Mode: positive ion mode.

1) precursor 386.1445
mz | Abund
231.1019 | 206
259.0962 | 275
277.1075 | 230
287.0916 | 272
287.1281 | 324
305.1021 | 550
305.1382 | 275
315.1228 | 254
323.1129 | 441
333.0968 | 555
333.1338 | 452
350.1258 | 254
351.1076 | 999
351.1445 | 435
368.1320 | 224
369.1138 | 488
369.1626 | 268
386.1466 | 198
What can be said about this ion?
Ion C17H24NO9+, likely [M+NH4]+ of C17H20O9; structure open. (p = 0.94). Elutes at 202 s.
Peak formulas, by exact mass: 386.1466 C17H24NO9+ (precursor) | 351.1076 C17H19O8+ (H2O + NH3 lost) | 333.0968 C17H17O7+ (2 H2O + NH3 lost) | 323.1129 C16H19O7+ (CH5NO2 lost) | 305.1021 C16H17O6+ (CH7NO3 lost) | 287.0916 C16H15O5+ (CH9NO4 lost) | 277.1075 C15H17O5+ | 259.0962 C15H15O4+ | 231.1019 C14H15O3+

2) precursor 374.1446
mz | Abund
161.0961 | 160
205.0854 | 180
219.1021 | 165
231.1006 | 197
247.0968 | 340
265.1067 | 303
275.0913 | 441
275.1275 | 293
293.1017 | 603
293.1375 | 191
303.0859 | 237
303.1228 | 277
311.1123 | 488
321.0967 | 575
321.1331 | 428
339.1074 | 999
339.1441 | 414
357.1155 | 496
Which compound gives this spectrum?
Ion C16H24NO9+, likely [M+NH4]+ of C16H20O9; structure open. (p = 0.98). Elutes at 202 s.
Peak formulas, by exact mass: 339.1074 C16H19O8+ (H2O + NH3 lost) | 321.0967 C16H17O7+ (2 H2O + NH3 lost) | 311.1123 C15H19O7+ (CH5NO2 lost) | 303.0859 C16H15O6+ (H9NO3 lost) | 293.1017 C15H17O6+ (CH7NO3 lost) | 275.0913 C15H15O5+ (CH9NO4 lost) | 265.1067 C14H17O5+ | 247.0968 C14H15O4+ | 219.1021 C13H15O3+ | 205.0854 C12H13O3+ | 161.0961 C11H13O+

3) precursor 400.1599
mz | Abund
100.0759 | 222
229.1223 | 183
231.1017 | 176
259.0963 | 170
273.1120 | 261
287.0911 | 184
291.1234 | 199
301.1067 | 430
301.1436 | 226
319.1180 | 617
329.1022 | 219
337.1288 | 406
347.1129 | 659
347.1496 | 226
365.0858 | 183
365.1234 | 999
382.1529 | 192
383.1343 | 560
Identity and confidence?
Composition C18H26NO9+; not identified further. (p = 1.00). Elutes at 205 s.
Peak formulas, by exact mass: 383.1343 C18H23O9+ (NH3 lost) | 365.1234 C18H21O8+ (H2O + NH3 lost) | 347.1129 C18H19O7+ (2 H2O + NH3 lost) | 337.1288 C17H21O7+ (CH5NO2 lost) | 329.1022 C18H17O6+ (H9NO3 lost) | 319.1180 C17H19O6+ (CH7NO3 lost) | 301.1067 C17H17O5+ (CH9NO4 lost) | 291.1234 C16H19O5+ | 287.0911 C16H15O5+ | 273.1120 C16H17O4+ | 259.0963 C15H15O4+ | 231.1017 C14H15O3+ | 229.1223 C15H17O2+

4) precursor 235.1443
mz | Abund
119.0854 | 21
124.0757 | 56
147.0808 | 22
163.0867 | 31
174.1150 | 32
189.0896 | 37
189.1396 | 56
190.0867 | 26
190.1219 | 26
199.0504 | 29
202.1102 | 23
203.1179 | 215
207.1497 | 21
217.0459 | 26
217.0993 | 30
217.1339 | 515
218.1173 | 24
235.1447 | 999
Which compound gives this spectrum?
Composition C13H19N2O2+; not identified further. (p = 0.98). Elutes at 213 s.
Peak formulas, by exact mass: 235.1447 C13H19N2O2+ (precursor) | 218.1173 C13H16NO2+ (NH3 lost) | 217.1339 C13H17N2O+ (H2O lost) | 207.1497 C12H19N2O+ (CO lost) | 203.1179 C12H15N2O+ (CH4O lost) | 190.1219 C12H16NO+ (CH3NO lost) | 190.0867 C11H12NO2+ (C2H7N lost) | 189.1396 C12H17N2+ (CH2O2 lost) | 163.0867 C9H11N2O+ (C4H8O lost) | 147.0808 C10H11O+ (C3H8N2O lost) | 124.0757 C7H10NO+ | 119.0854 C9H11+

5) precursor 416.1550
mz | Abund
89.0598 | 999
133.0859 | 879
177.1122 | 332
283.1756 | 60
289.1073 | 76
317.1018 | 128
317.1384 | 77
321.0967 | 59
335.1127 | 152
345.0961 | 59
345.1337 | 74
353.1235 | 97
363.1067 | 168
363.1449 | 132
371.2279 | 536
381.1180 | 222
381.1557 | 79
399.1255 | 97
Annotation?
Ion C18H26NO10+, likely [M+NH4]+ of C18H22O10; structure open. (p = 0.98). Elutes at 217 s.
Peak formulas, by exact mass: 381.1180 C18H21O9+ (H2O + NH3 lost) | 363.1067 C18H19O8+ (2 H2O + NH3 lost) | 353.1235 C17H21O8+ (CH5NO2 lost) | 345.0961 C18H17O7+ (H9NO3 lost) | 335.1127 C17H19O7+ (CH7NO3 lost) | 321.0967 C16H17O7+ (C2H9NO3 lost) | 317.1018 C17H17O6+ (CH9NO4 lost) | 289.1073 C16H17O5+ | 177.1122 C8H17O4+ | 133.0859 C6H13O3+ | 89.0598 C4H9O2+

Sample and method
Source given for the study: environmental samples
Mass spectrometer: Q Exactive
Preparation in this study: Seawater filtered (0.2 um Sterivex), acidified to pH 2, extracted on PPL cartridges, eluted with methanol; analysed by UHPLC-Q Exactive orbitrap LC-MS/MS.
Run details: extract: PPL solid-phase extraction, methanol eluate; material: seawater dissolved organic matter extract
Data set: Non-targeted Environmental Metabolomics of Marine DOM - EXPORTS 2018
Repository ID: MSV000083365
